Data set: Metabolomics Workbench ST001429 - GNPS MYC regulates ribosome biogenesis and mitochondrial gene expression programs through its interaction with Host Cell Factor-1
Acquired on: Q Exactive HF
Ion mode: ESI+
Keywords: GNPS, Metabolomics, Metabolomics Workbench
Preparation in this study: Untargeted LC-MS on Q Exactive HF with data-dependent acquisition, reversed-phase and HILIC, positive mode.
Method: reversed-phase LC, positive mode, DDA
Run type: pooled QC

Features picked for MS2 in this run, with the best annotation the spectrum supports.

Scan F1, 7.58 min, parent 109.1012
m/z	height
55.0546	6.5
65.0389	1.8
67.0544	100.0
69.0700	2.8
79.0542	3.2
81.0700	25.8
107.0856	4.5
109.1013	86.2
Composition C8H13+; not identified further. Confidence 1.00.
Annotated peaks: m/z 55.0546 C4H7+ (C4H6 lost); m/z 67.0544 C5H7+ (C3H6 lost); m/z 81.0700 C6H9+ (C2H4 lost); m/z 109.1013 C8H13+ precursor

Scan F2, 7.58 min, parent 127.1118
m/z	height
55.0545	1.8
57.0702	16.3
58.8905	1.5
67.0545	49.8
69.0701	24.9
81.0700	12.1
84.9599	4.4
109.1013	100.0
C8H15O+; most likely C8H14O as [M+H]+. No structure assigned. Confidence 0.81.
Annotated peaks: m/z 57.0702 C4H9+ (C4H6O lost); m/z 67.0545 C5H7+ (C3H8O lost); m/z 69.0701 C5H9+ (C3H6O lost); m/z 81.0700 C6H9+ (C2H6O lost); m/z 109.1013 C8H13+ (H2O lost)

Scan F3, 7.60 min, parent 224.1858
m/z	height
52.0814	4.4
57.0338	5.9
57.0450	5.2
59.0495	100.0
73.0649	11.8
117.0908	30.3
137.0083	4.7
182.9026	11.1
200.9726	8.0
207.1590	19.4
C10H26NO4+; most likely C10H22O4 as [M+NH4]+. No structure assigned. Class: Organooxygen compounds. Confidence 0.99.
Annotated peaks: m/z 57.0338 C3H5O+ (C7H21NO3 lost); m/z 59.0495 C3H7O+ (C7H19NO3 lost); m/z 73.0649 C4H9O+ (C6H17NO3 lost); m/z 117.0908 C6H13O2+ (C4H13NO2 lost); m/z 207.1590 C10H23O4+ (NH3 lost)
Structure candidates for C10H22O4 [M+NH4]+, most likely first: 2-(2-ethoxyethoxy)-1-(2-methoxyethoxy)propane, CCOCCOC(C)COCCOC (0.07); COCC(C)OCC(C)OCC(C)O (0.04); none of these (0.89)

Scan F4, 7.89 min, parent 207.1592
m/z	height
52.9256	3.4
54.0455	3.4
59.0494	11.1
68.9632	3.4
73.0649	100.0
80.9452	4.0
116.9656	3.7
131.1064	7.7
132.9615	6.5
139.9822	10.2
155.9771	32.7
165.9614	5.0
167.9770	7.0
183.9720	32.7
C10H23O4+; most likely C10H22O4 as [M+H]+. No structure assigned. Class: Organooxygen compounds. Confidence 0.97.
Annotated peaks: m/z 59.0494 C3H7O+ (C7H16O3 lost); m/z 73.0649 C4H9O+ (C6H14O3 lost); m/z 131.1064 C7H15O2+ (C3H8O2 lost)
Structure candidates for C10H22O4 [M+H]+, most likely first: COCC(C)OCC(C)OCC(C)O (0.25); 3-[3-(3-methoxypropoxy)propoxy]propan-1-ol, COCCCOCCCOCCCO (0.06); 2-[2-(2-methoxypropoxy)propoxy]propan-1-ol, COC(C)COC(C)COC(C)CO (0.06); none of these (0.63)

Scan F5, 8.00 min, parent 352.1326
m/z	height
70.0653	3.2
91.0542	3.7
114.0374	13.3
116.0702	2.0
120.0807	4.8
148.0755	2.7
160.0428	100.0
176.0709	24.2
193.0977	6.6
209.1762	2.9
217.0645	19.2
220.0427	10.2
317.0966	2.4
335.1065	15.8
Composition C16H22N3O4S+; not identified further. Class: Peptidomimetics. Confidence 1.00.
Annotated peaks: m/z 114.0374 C5H8NS+; m/z 120.0807 C8H10N+; m/z 160.0428 C6H10NO2S+ (C10H12N2O2 lost); m/z 176.0709 C10H10NO2+ (C6H12N2O2S lost); m/z 193.0977 C10H13N2O2+ (C6H9NO2S lost); m/z 217.0645 C8H13N2O3S+ (C8H9NO lost); m/z 220.0427 C11H10NO2S+ (C5H12N2O2 lost); m/z 335.1065 C16H19N2O4S+ (NH3 lost)

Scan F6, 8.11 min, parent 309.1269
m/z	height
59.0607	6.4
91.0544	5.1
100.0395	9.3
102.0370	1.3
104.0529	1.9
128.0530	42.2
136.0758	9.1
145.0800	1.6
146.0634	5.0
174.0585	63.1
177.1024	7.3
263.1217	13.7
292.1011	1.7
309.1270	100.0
Composition C15H21N2O3S+; not identified further. Class: Carboxylic acids and derivatives. Confidence 1.00.
Annotated peaks: m/z 59.0607 C2H7N2+; m/z 91.0544 C7H7+; m/z 100.0395 C4H6NO2+; m/z 128.0530 C6H10NS+ (C9H11NO3 lost); m/z 136.0758 C8H10NO+ (C7H11NO2S lost); m/z 146.0634 C6H12NOS+ (C9H9NO2 lost); m/z 174.0585 C7H12NO2S+ (C8H9NO lost); m/z 177.1024 C10H13N2O+ (C5H8O2S lost); m/z 263.1217 C14H19N2OS+ (CH2O2 lost); m/z 309.1270 C15H21N2O3S+ precursor

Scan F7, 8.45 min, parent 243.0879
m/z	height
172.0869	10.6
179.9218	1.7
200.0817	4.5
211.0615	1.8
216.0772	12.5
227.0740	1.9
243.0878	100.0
[M+H]+ of C12H10N4O2: lumichrome, Cc1cc2nc3[nH]c(=O)[nH]c(=O)c3nc2cc1C. Class: Pteridines and derivatives. Confidence 0.92.
Annotated peaks: m/z 172.0869 C10H10N3+ (C2HNO2 lost); m/z 200.0817 C11H10N3O+ (HNCO lost); m/z 211.0615 C11H7N4O+ (CH4O lost); m/z 216.0772 C11H10N3O2+ (HCN lost); m/z 243.0878 C12H11N4O2+ precursor
Structure candidates for C12H10N4O2 [M+H]+, most likely first: lumichrome, Cc1cc2nc3[nH]c(=O)[nH]c(=O)c3nc2cc1C (0.92); none of these (0.08)

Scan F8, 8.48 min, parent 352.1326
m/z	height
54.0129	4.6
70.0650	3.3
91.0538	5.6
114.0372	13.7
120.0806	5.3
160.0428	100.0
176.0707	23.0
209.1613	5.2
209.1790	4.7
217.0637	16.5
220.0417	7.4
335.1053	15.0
Composition C16H22N3O4S+; not identified further. Class: Peptidomimetics. Confidence 1.00.
Annotated peaks: m/z 91.0538 C7H7+; m/z 114.0372 C5H8NS+; m/z 120.0806 C8H10N+; m/z 160.0428 C6H10NO2S+ (C10H12N2O2 lost); m/z 176.0707 C10H10NO2+ (C6H12N2O2S lost); m/z 335.1053 C16H19N2O4S+ (NH3 lost)

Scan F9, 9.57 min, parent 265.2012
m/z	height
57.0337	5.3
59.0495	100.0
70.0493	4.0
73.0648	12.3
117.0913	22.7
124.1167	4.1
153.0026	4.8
C13H29O5+; most likely C13H28O5 as [M+H]+. No structure assigned. Class: Organooxygen compounds. Confidence 0.97.
Annotated peaks: m/z 57.0337 C3H5O+; m/z 59.0495 C3H7O+; m/z 73.0648 C4H9O+ (C9H20O4 lost); m/z 117.0913 C6H13O2+ (C7H16O3 lost)
Structure candidates for C13H28O5 [M+H]+, most likely first: COCC(C)OCC(C)OCC(C)OCC(C)O (0.09); 2-[2-[2-(2-methoxypropoxy)propoxy]propoxy]propan-1-ol, COC(C)COC(C)COC(C)COC(C)CO (0.08); none of these (0.83)

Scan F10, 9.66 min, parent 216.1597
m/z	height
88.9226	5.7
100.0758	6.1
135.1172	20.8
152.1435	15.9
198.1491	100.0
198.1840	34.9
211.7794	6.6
C11H22NO3+; most likely C11H21NO3 as [M+H]+. No structure assigned. Confidence 0.94.
Annotated peaks: m/z 100.0758 C5H10NO+ (C6H12O2 lost); m/z 135.1172 C10H15+ (CH7NO3 lost); m/z 152.1435 C10H18N+ (CH2O2 + H2O lost); m/z 198.1491 C11H20NO2+ (H2O lost)

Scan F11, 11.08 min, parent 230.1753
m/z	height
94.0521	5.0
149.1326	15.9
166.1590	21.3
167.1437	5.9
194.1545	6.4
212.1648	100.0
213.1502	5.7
C12H24NO3+; most likely C12H23NO3 as [M+H]+. No structure assigned. Class: Fatty Acyls. Confidence 0.95.
Annotated peaks: m/z 149.1326 C11H17+ (CH7NO3 lost); m/z 166.1590 C11H20N+ (CH2O2 + H2O lost); m/z 167.1437 C11H19O+ (CH5NO2 lost); m/z 194.1545 C12H20NO+ (2 H2O lost); m/z 212.1648 C12H22NO2+ (H2O lost)
Structure candidates for C12H23NO3 [M+H]+, most likely first: 12-amino-12-oxododecanoic acid, NC(=O)CCCCCCCCCCC(=O)O (in silico) (0.21); none of these (0.79)

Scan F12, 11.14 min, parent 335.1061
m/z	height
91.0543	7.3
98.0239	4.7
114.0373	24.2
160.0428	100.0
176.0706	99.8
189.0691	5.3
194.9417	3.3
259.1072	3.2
[M+H]+ of Penicillin G (C16H18N2O4S); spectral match. CC1(C)SC2C(NC(=O)Cc3ccccc3)C(=O)N2C1C(=O)O. Belongs to Organic acids and derivatives / Carboxylic acids and derivatives.
Annotated peaks: m/z 91.0543 C7H7+ benzyl/tropylium; m/z 98.0239 C4H4NO2+; m/z 114.0373 C5H8NS+; m/z 160.0428 C6H10NO2S+ (C10H9NO2 lost); m/z 176.0706 C10H10NO2+ (C6H9NO2S lost)
